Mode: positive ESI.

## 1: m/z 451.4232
strong (>30%): 226.216 [C14H28NO+] 191.179 [C14H23+] 209.190 [C14H25O+]
medium (5-30%): 121.101 [C9H13+] 149.132 [C11H17+] 109.101 [C8H13+] 135.116 [C10H15+] 111.117 [C8H15+] 283.087
weak (<5%): 434.888 100.075 [C5H10NO+] 247.068 98.001 162.796 101.119
Assignment: The ion is C28H55N2O2+. It comes off at 14.6 min.

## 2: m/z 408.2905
strong (>30%): 136.042 [C4H10NO2S+] 149.132 [C11H17+] 109.101 [C8H13+] 95.085 [C7H11+] 121.101 [C9H13+] 123.117 [C9H15+] 135.117 [C10H15+]
medium (5-30%): 107.085 [C8H11+] 163.148 [C12H19+] 137.132 [C10H17+] 119.016 [C4H7O2S+] 93.069 [C7H9+] 191.179 [C14H23+] 203.179 [C15H23+] 408.291 [C24H42NO2S+ (precursor)] 177.163 [C13H21+] 147.117 [C11H15+] 161.132 [C12H17+] 217.195 [C16H25+] 189.164 [C14H21+] 273.257 [C20H33+] 119.085 [C9H11+]
Assignment: Tentative composition C24H42NO2S+. It comes off at 28.0 min.
Chance of each structure for C24H41NO2S [M+H]+: 0.48 COC(=O)C(CS)NCC=C(C)CCC=C(C)CCC=C(C)CCC=C(C)C; 0.05 COC(=O)C(N)CSCC=C(C)CCC=C(C)CCC=C(C)CCC=C(C)C; 0.04 COC(=O)C(N)CSC(C=C(C)CCC=C(C)C)CC=C(C)CCC=C(C)C; 0.43 other

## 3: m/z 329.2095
strong (>30%): 187.111 [C13H15O+]
medium (5-30%): 269.189 [C19H25O+ loss of C2H4O2] 227.143 [C16H19O+] 329.210 [C21H29O3+ (precursor)] 213.127 [C15H17O+] 199.112 [C14H15O+]
Assignment: The ion is C21H29O3+. Class: Prenol lipids. It comes off at 16.6 min.

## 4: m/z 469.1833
strong (>30%): 401.123 [C21H21O8+ loss of C5H8] 383.112 [C21H19O7+ loss of C5H10O] 469.185 [C26H29O8+ (precursor)] 217.086 [C13H13O3+] 149.023 [C8H5O3+] 235.096 [C13H15O4+]
medium (5-30%): 297.039 [C16H9O6+] 199.075 [C13H11O2+] 303.159 [C18H23O4+]
weak (<5%): 167.034
Assignment: Tentative composition C26H29O8+. It comes off at 13.4 min.

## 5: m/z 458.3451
strong (>30%): 121.064 [C8H9O+] 165.091 [C10H13O2+] 133.086 247.205 [C17H27O+] 291.231
medium (5-30%): 209.117 [C12H17O3+] 315.180 [C16H27O6+] 147.080 [C10H11O+] 177.112 149.096 271.153 [C14H23O5+]
weak (<5%): 227.127 [C12H19O4+] 163.112 135.081 93.069 [C7H9+] 140.036 413.149 335.215 240.737 190.785
Assignment: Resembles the [M+NH4]+ spectrum of MG 18:3 (m/z 370.2952); the precursor differs by +C4H8O2. That gives C25H44O6 ([M+NH4]+). Treat the relationship as a lead only. It comes off at 17.1 min.

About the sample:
Source: Homo sapiens
Mass spectrometer: LTQ Orbitrap Velos
Preparation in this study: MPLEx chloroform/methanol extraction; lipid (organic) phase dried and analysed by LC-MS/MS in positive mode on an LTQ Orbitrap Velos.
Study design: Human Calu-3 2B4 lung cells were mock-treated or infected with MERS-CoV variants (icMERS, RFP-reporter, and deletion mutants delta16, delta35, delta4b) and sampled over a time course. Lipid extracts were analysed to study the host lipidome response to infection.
Material: Calu-3 2B4 cells
Time: 7 hours
Method: lipidomics, positive mode
Treatment: MERS-CoV delta35 mutant infection
Study: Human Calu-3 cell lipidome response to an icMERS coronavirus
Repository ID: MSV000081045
